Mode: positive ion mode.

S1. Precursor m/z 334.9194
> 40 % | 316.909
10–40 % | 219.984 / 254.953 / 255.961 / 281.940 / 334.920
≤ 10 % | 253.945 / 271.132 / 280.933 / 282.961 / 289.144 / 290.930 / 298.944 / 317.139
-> C13H7Cl4O2+; most likely C13H6Cl4O2 as [M+H]+. No structure assigned. Estimated probability 0.99. Retention 0.1 min.
Annotated peaks: 219.984: C12H6Cl2+•; 254.953: C12H6Cl3+ loss of CHClO2; 255.961: C12H7Cl3+•; 281.940: C13H5Cl3O+•; 290.930: C12H7Cl4+ loss of CO2; 316.909: C13H5Cl4O+ loss of H2O; 334.920: precursor

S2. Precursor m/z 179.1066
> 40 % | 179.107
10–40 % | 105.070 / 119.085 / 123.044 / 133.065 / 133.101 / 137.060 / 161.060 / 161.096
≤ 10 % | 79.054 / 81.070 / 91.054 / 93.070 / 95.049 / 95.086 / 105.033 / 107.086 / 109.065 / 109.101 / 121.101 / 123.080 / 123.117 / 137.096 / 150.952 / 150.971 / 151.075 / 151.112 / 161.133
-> Ion formula C11H15O2+; adduct and structure open. Estimated probability 1.00. Retention 0.4 min.
Annotated peaks: 79.054: C6H7+; 81.070: C6H9+ loss of C5H6O2; 91.054: C7H7+ loss of C4H8O2; 93.070: C7H9+ loss of C4H6O2; 95.049: C6H7O+ loss of C5H8O; 95.086: C7H11+ loss of C4H4O2; 105.033: C7H5O+ loss of C4H10O; 105.070: C8H9+ loss of C3H6O2; 107.086: C8H11+ loss of C3H4O2; 109.065: C7H9O+ loss of C4H6O; 109.101: C8H13+ loss of C3H2O2; 119.085: C9H11+ loss of C2H4O2; 121.101: C9H13+ loss of C2H2O2; 123.044: C7H7O2+ loss of C4H8; 123.080: C8H11O+ loss of C3H4O; 123.117: C9H15+ loss of C2O2; 133.065: C9H9O+ loss of C2H6O; 133.101: C10H13+ loss of CH2O2; 137.060: C8H9O2+ loss of C3H6; 137.096: C9H13O+ loss of C2H2O; 151.075: C9H11O2+ loss of C2H4; 151.112: C10H15O+ loss of CO; 161.096: C11H13O+ loss of H2O; 179.107: precursor

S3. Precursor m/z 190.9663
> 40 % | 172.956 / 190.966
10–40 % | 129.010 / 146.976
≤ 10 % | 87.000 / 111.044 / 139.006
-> C7H5Cl2O2+; most likely C7H4Cl2O2 as [M+H]+. No structure assigned. Estimated probability 0.99. Retention 0.5 min.
Chance of each structure for C7H4Cl2O2 [M+H]+: 2,4-Dichlorobenzoic acid, O=C(O)c1ccc(Cl)cc1Cl 30%; 2,6-dichlorobenzoic acid, O=C(O)c1c(Cl)cccc1Cl 10%; 2,5-dichlorobenzoic acid, O=C(O)c1cc(Cl)ccc1Cl 9%; 3,4-dichlorobenzoic acid, O=C(O)c1ccc(Cl)c(Cl)c1 5%; 2,3-dichlorobenzoic acid, O=C(O)c1cccc(Cl)c1Cl 5%; none of these 41%
Annotated peaks: 146.976: C6H5Cl2+ loss of CO2; 172.956: C7H3Cl2O+ loss of H2O; 190.966: precursor

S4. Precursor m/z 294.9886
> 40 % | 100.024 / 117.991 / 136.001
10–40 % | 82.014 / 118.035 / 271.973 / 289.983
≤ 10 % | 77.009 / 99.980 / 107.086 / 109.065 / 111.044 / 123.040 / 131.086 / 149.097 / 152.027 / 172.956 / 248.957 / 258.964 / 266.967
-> Unassigned. Retention 0.5 min.

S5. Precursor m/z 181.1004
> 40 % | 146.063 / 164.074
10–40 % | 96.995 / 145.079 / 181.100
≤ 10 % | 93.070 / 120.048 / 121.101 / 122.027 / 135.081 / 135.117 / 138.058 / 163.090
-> C6H17N2O2S+; most likely C6H16N2O2S as [M+H]+. No structure assigned. Estimated probability 0.77. Retention 0.6 min.
Annotated peaks: 120.048: C4H10NOS+ loss of C2H7NO; 138.058: C4H12NO2S+ loss of C2H5N; 145.079: C6H13N2S+ loss of 2 H2O; 146.063: C6H12NOS+ loss of H2O + NH3; 163.090: C6H15N2OS+ loss of H2O; 164.074: C6H14NO2S+ loss of NH3; 181.100: precursor

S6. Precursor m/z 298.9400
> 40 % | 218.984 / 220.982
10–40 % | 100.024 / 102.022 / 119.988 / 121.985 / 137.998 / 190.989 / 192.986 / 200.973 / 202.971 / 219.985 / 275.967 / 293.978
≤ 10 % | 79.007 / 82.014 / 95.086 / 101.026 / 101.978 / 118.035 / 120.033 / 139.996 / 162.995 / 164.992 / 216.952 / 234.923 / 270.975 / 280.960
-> Unknown. Retention 0.6 min.

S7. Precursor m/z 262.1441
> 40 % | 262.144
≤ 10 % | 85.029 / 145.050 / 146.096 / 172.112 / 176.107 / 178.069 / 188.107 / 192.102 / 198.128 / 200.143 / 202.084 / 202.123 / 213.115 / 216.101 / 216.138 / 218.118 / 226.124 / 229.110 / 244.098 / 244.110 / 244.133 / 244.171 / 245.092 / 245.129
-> Ion formula C15H20NO3+; adduct and structure open. Estimated probability 0.91. Retention 0.7 min.
Annotated peaks: 85.029: C4H5O2+; 146.096: C10H12N+; 172.112: C12H14N+ loss of C3H6O3; 176.107: C11H14NO+ loss of C4H6O2; 188.107: C12H14NO+ loss of C3H6O2; 192.102: C11H14NO2+ loss of C4H6O; 198.128: C14H16N+ loss of CH2O2 + H2O; 200.143: C14H18N+ loss of CH2O3; 202.123: C13H16NO+ loss of C2H4O2; 213.115: C14H15NO+•; 216.101: C13H14NO2+ loss of C2H6O; 216.138: C14H18NO+ loss of CH2O2; 218.118: C13H16NO2+ loss of C2H4O; 244.110: C15H16O3+•; 244.133: C15H18NO2+ loss of H2O; 262.144: precursor

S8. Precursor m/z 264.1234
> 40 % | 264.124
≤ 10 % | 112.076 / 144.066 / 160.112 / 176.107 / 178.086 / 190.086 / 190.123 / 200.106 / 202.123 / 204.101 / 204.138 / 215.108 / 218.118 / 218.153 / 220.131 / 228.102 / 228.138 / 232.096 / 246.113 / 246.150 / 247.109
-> Ion formula C14H18NO4+; adduct and structure open. Estimated probability 1.00. Retention 0.7 min.
Annotated peaks: 112.076: C6H10NO+; 144.066: C6H10NO3+; 160.112: C11H14N+; 176.107: C11H14NO+ loss of C3H4O3; 178.086: C10H12NO2+ loss of C4H6O2; 190.086: C11H12NO2+ loss of C3H6O2; 190.123: C12H16NO+ loss of C2H2O3; 200.106: C13H14NO+ loss of CH2O2 + H2O; 202.123: C13H16NO+ loss of CH2O3; 204.101: C12H14NO2+ loss of C2H4O2; 218.118: C13H16NO2+ loss of CH2O2; 228.102: C14H14NO2+ loss of 2 H2O; 246.113: C14H16NO3+ loss of H2O; 264.124: precursor

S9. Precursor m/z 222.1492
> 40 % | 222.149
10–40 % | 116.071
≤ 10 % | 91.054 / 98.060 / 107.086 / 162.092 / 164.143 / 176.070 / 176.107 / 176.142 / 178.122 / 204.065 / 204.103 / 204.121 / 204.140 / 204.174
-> Ion formula C13H20NO2+; adduct and structure open. Estimated probability 0.99. Retention 0.7 min.
Annotated peaks: 91.054: C7H7+; 98.060: C5H8NO+; 107.086: C8H11+; 116.071: C5H10NO2+; 162.092: C10H12NO+ loss of C3H8O; 164.143: C11H18N+ loss of C2H2O2; 176.107: C11H14NO+ loss of C2H6O; 178.122: C11H16NO+ loss of C2H4O; 222.149: precursor

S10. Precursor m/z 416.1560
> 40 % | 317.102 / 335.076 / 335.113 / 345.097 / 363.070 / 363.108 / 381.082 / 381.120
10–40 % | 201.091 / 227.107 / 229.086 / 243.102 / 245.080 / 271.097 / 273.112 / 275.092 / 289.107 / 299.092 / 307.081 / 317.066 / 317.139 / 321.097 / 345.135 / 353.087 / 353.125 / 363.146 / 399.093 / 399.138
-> C18H26NO10+; most likely C18H22O10 as [M+NH4]+. No structure assigned. Estimated probability 0.99. Retention 0.7 min.
Annotated peaks: 201.091: C13H13O2+; 227.107: C15H15O2+; 243.102: C15H15O3+; 271.097: C16H15O4+; 273.112: C16H17O4+; 275.092: C15H15O5+; 289.107: C16H17O5+; 299.092: C17H15O5+; 307.081: C15H15O7+; 317.066: C16H13O7+ loss of C2H13NO3; 317.102: C17H17O6+ loss of CH9NO4; 321.097: C16H17O7+ loss of C2H9NO3; 335.076: C16H15O8+ loss of C2H11NO2; 335.113: C17H19O7+ loss of CH7NO3; 345.097: C18H17O7+ loss of H9NO3; 353.087: C16H17O9+ loss of C2H9NO; 363.108: C18H19O8+ loss of 2 H2O + NH3

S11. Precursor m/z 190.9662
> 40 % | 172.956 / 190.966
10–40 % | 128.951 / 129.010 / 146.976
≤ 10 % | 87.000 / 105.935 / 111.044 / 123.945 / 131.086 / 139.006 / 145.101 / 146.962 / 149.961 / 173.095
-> C7H5Cl2O2+; most likely C7H4Cl2O2 as [M+H]+. No structure assigned. Estimated probability 0.98. Retention 0.9 min.
Chance of each structure for C7H4Cl2O2 [M+H]+: 2,4-Dichlorobenzoic acid, O=C(O)c1ccc(Cl)cc1Cl 30%; 2,6-dichlorobenzoic acid, O=C(O)c1c(Cl)cccc1Cl 10%; 2,5-dichlorobenzoic acid, O=C(O)c1cc(Cl)ccc1Cl 9%; 3,4-dichlorobenzoic acid, O=C(O)c1ccc(Cl)c(Cl)c1 5%; 2,3-dichlorobenzoic acid, O=C(O)c1cccc(Cl)c1Cl 5%; none of these 41%
Annotated peaks: 146.976: C6H5Cl2+ loss of CO2; 172.956: C7H3Cl2O+ loss of H2O; 190.966: precursor

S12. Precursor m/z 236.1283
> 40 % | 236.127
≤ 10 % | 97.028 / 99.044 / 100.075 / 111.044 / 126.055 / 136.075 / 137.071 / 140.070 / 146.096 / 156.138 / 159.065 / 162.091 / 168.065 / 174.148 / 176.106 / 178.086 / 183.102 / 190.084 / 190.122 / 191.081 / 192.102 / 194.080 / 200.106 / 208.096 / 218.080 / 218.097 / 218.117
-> Ion formula C13H18NO3+; adduct and structure open. Estimated probability 0.97. Retention 1.0 min.
Annotated peaks: 97.028: C5H5O2+; 99.044: C5H7O2+; 100.075: C5H10NO+; 111.044: C6H7O2+; 126.055: C6H8NO2+; 136.075: C8H10NO+; 140.070: C7H10NO2+ loss of C6H8O; 146.096: C10H12N+ loss of C3H6O3; 162.091: C10H12NO+ loss of C3H6O2; 168.065: C8H10NO3+ loss of C5H8; 176.106: C11H14NO+ loss of C2H4O2; 178.086: C10H12NO2+ loss of C3H6O; 183.102: C10H15O3+ loss of C3H3N; 190.122: C12H16NO+ loss of CH2O2; 192.102: C11H14NO2+ loss of C2H4O; 194.080: C10H12NO3+ loss of C3H6; 218.117: C13H16NO2+ loss of H2O; 236.127: precursor

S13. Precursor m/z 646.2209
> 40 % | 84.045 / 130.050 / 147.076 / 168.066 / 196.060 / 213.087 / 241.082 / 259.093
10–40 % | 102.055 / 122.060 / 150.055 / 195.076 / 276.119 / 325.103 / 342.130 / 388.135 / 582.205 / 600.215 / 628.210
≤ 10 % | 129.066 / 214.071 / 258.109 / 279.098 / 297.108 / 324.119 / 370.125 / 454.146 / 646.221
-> C25H36N5O15+; most likely C25H35N5O15 as [M+H]+. No structure assigned. Likely class: Carboxylic acids and derivatives. Estimated probability 0.95. Retention 1.0 min.
Annotated peaks: 84.045: C4H6NO+; 102.055: C4H8NO2+; 122.060: C7H8NO+; 129.066: C5H9N2O2+; 130.050: C5H8NO3+; 147.076: C5H11N2O3+; 150.055: C8H8NO2+; 168.066: C8H10NO3+; 195.076: C9H11N2O3+; 196.060: C9H10NO4+; 213.087: C9H13N2O4+; 214.071: C9H12NO5+; 241.082: C10H13N2O5+; 258.109: C10H16N3O5+; 259.093: C10H15N2O6+; 276.119: C10H18N3O6+; 279.098: C13H15N2O5+; 297.108: C13H17N2O6+; 324.119: C14H18N3O6+; 325.103: C14H17N2O7+; 342.130: C14H20N3O7+; 370.125: C15H20N3O8+; 388.135: C15H22N3O9+; 454.146: C19H24N3O10+; 582.205: C24H32N5O12+ loss of CH2O2 + H2O; 600.215: C24H34N5O13+ loss of CH2O2; 628.210: C25H34N5O14+ loss of H2O; 646.221: precursor

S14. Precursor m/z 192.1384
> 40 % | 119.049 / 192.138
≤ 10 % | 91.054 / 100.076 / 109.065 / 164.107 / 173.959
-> Ion formula C12H18NO+; adduct and structure open. Estimated probability 1.00. Retention 1.0 min.
Annotated peaks: 100.076: C5H10NO+ loss of C7H8; 119.049: C8H7O+ loss of C4H11N; 192.138: precursor

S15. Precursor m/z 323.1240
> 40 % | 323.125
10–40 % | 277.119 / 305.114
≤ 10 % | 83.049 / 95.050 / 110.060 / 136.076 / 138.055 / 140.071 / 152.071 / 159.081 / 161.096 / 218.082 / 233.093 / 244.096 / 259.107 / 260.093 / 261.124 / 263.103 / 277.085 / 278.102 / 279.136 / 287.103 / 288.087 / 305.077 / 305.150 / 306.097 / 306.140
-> Ion formula C15H19N2O6+; adduct and structure open. Estimated probability 1.00. Retention 1.1 min.
Annotated peaks: 83.049: C5H7O+; 95.050: C6H7O+; 110.060: C6H8NO+; 136.076: C8H10NO+; 138.055: C7H8NO2+; 140.071: C7H10NO2+; 152.071: C8H10NO2+; 159.081: C11H11O+; 161.096: C11H13O+; 218.082: C12H12NO3+; 233.093: C12H13N2O3+ loss of C3H6O3; 244.096: C14H14NO3+ loss of CH5NO3; 259.107: C14H15N2O3+ loss of CH2O2 + H2O; 260.093: C14H14NO4+ loss of CH5NO2; 261.124: C14H17N2O3+ loss of CH2O3; 263.103: C13H15N2O4+ loss of C2H4O2; 277.119: C14H17N2O4+ loss of CH2O2; 278.102: C14H16NO5+ loss of CH3NO; 287.103: C15H15N2O4+ loss of 2 H2O; 288.087: C15H14NO5+ loss of H2O + NH3; 305.114: C15H17N2O5+ loss of H2O; 306.097: C15H16NO6+ loss of NH3; 323.125: precursor

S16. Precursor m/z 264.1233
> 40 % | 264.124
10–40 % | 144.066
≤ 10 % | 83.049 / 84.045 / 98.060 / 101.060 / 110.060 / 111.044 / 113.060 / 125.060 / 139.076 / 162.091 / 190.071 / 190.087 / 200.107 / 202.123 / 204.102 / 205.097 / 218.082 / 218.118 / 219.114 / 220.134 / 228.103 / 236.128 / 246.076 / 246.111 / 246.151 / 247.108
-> Ion formula C14H18NO4+; adduct and structure open. Estimated probability 1.00. Retention 1.1 min.
Annotated peaks: 83.049: C5H7O+; 84.045: C4H6NO+; 98.060: C5H8NO+; 101.060: C5H9O2+; 110.060: C6H8NO+; 111.044: C6H7O2+; 113.060: C6H9O2+; 125.060: C7H9O2+; 139.076: C8H11O2+; 144.066: C6H10NO3+; 162.091: C10H12NO+; 190.087: C11H12NO2+ loss of C3H6O2; 200.107: C13H14NO+ loss of CH2O2 + H2O; 202.123: C13H16NO+ loss of CH2O3; 204.102: C12H14NO2+ loss of C2H4O2; 218.082: C12H12NO3+ loss of C2H6O; 218.118: C13H16NO2+ loss of CH2O2; 220.134: C13H18NO2+ loss of CO2; 236.128: C13H18NO3+ loss of CO; 264.124: precursor

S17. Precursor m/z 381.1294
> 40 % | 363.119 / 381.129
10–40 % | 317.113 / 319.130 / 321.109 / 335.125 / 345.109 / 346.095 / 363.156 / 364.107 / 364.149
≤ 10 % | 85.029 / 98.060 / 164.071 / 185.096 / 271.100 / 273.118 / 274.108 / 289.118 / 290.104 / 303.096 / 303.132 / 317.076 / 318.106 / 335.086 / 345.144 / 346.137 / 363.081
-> Ion formula C17H21N2O8+; adduct and structure open. Estimated probability 0.91. Retention 1.1 min.
Annotated peaks: 85.029: C4H5O2+; 98.060: C5H8NO+; 164.071: C9H10NO2+; 185.096: C13H13O+; 274.108: C15H16NO4+; 289.118: C15H17N2O4+ loss of C2H4O4; 317.113: C16H17N2O5+ loss of CH2O2 + H2O; 319.130: C16H19N2O5+ loss of CH2O3; 335.125: C16H19N2O6+ loss of CH2O2; 345.109: C17H17N2O6+ loss of 2 H2O; 363.119: C17H19N2O7+ loss of H2O; 381.129: precursor

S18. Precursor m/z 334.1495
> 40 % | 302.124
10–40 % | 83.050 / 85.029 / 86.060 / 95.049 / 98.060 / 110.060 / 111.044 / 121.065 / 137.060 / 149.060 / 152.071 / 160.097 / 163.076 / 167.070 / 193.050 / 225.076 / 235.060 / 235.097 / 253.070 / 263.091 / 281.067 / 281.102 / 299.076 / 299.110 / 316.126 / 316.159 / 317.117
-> Ion formula C14H24NO8+; adduct and structure open. Estimated probability 0.91. Retention 1.2 min.
Annotated peaks: 83.050: C5H7O+; 85.029: C4H5O2+; 95.049: C6H7O+; 111.044: C6H7O2+; 121.065: C8H9O+; 137.060: C8H9O2+; 149.060: C9H9O2+; 152.071: C8H10NO2+; 160.097: C7H14NO3+; 163.076: C10H11O2+; 167.070: C9H11O3+; 225.076: C11H13O5+; 235.060: C12H11O5+ loss of C2H13NO3; 235.097: C13H15O4+ loss of CH9NO4; 253.070: C12H13O6+ loss of C2H11NO2; 263.091: C14H15O5+ loss of H9NO3; 281.102: C14H17O6+ loss of 2 H2O + NH3; 302.124: C13H20NO7+ loss of CH4O

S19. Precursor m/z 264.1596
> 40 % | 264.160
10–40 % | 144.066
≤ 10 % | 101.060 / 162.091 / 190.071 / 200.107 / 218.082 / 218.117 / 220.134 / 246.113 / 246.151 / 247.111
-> Ion formula C15H22NO3+; adduct and structure open. Estimated probability 0.94. Retention 1.4 min.
Annotated peaks: 101.060: C5H9O2+; 144.066: C6H10NO3+; 162.091: C10H12NO+; 200.107: C13H14NO+ loss of C2H8O2; 218.117: C13H16NO2+ loss of C2H6O; 220.134: C13H18NO2+ loss of C2H4O; 264.160: precursor

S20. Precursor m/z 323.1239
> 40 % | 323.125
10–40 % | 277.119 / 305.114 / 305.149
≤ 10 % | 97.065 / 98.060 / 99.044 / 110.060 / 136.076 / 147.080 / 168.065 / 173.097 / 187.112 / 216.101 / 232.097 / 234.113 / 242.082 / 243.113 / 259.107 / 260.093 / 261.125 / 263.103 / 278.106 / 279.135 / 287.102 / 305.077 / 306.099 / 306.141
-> Ion formula C15H19N2O6+; adduct and structure open. Estimated probability 0.99. Retention 1.5 min.
Annotated peaks: 97.065: C6H9O+; 98.060: C5H8NO+; 99.044: C5H7O2+; 110.060: C6H8NO+; 136.076: C8H10NO+; 147.080: C10H11O+; 168.065: C8H10NO3+; 173.097: C12H13O+; 187.112: C13H15O+; 216.101: C13H14NO2+; 232.097: C13H14NO3+ loss of C2H5NO3; 234.113: C13H16NO3+ loss of C2H3NO3; 242.082: C14H12NO3+ loss of CH7NO3; 243.113: C14H15N2O2+ loss of CH4O4; 259.107: C14H15N2O3+ loss of CH2O2 + H2O; 260.093: C14H14NO4+ loss of CH5NO2; 263.103: C13H15N2O4+ loss of C2H4O2; 277.119: C14H17N2O4+ loss of CH2O2; 279.135: C14H19N2O4+ loss of CO2; 287.102: C15H15N2O4+ loss of 2 H2O; 305.114: C15H17N2O5+ loss of H2O; 323.125: precursor

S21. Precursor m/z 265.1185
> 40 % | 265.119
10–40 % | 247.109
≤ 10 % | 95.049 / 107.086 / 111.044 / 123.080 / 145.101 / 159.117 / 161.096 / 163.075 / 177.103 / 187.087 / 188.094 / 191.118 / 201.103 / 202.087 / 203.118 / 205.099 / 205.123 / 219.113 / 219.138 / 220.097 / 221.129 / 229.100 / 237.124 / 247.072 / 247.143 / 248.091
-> Ion formula C13H17N2O4+; adduct and structure open. Estimated probability 1.00. Retention 1.5 min.
Annotated peaks: 95.049: C6H7O+; 107.086: C8H11+; 111.044: C6H7O2+; 123.080: C8H11O+; 145.101: C11H13+; 159.117: C12H15+; 161.096: C11H13O+; 163.075: C10H11O2+; 177.103: C10H13N2O+ loss of C3H4O3; 187.087: C11H11N2O+ loss of C2H6O3; 191.118: C11H15N2O+ loss of C2H2O3; 201.103: C12H13N2O+ loss of CH2O2 + H2O; 202.087: C12H12NO2+ loss of CH5NO2; 203.118: C12H15N2O+ loss of CH2O3; 219.113: C12H15N2O2+ loss of CH2O2; 220.097: C12H14NO3+ loss of CH3NO; 221.129: C12H17N2O2+ loss of CO2; 237.124: C12H17N2O3+ loss of CO; 247.109: C13H15N2O3+ loss of H2O; 248.091: C13H14NO4+ loss of NH3; 265.119: precursor

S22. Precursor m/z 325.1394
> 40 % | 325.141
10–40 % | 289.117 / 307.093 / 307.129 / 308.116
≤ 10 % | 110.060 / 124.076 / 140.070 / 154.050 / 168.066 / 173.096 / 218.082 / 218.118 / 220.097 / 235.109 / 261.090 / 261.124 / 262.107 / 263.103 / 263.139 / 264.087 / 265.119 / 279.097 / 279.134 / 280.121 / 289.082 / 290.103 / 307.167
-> Ion formula C15H21N2O6+; adduct and structure open. Estimated probability 0.99. Retention 1.6 min.
Annotated peaks: 110.060: C6H8NO+; 124.076: C7H10NO+; 140.070: C7H10NO2+; 154.050: C7H8NO3+; 168.066: C8H10NO3+; 173.096: C12H13O+; 218.082: C12H12NO3+; 218.118: C13H16NO2+; 220.097: C12H14NO3+; 261.124: C14H17N2O3+ loss of CH2O2 + H2O; 262.107: C14H16NO4+ loss of CH5NO2; 263.103: C13H15N2O4+ loss of C2H6O2; 263.139: C14H19N2O3+ loss of CH2O3; 264.087: C13H14NO5+ loss of C2H7NO; 265.119: C13H17N2O4+ loss of C2H4O2; 279.097: C13H15N2O5+ loss of C2H6O; 279.134: C14H19N2O4+ loss of CH2O2; 290.103: C15H16NO5+ loss of H2O + NH3; 307.129: C15H19N2O5+ loss of H2O; 325.141: precursor

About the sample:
Source given for the study: environmental samples
Instrument: Q Exactive
Preparation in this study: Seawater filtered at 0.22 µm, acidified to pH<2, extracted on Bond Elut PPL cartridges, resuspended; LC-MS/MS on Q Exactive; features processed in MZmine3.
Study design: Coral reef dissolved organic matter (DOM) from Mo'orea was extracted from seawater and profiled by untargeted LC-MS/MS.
Material: seawater DOM (PPL extract)
Setting: coral reef, Mo'orea
Method: Q Exactive LC-MS/MS, PPL extract
Title: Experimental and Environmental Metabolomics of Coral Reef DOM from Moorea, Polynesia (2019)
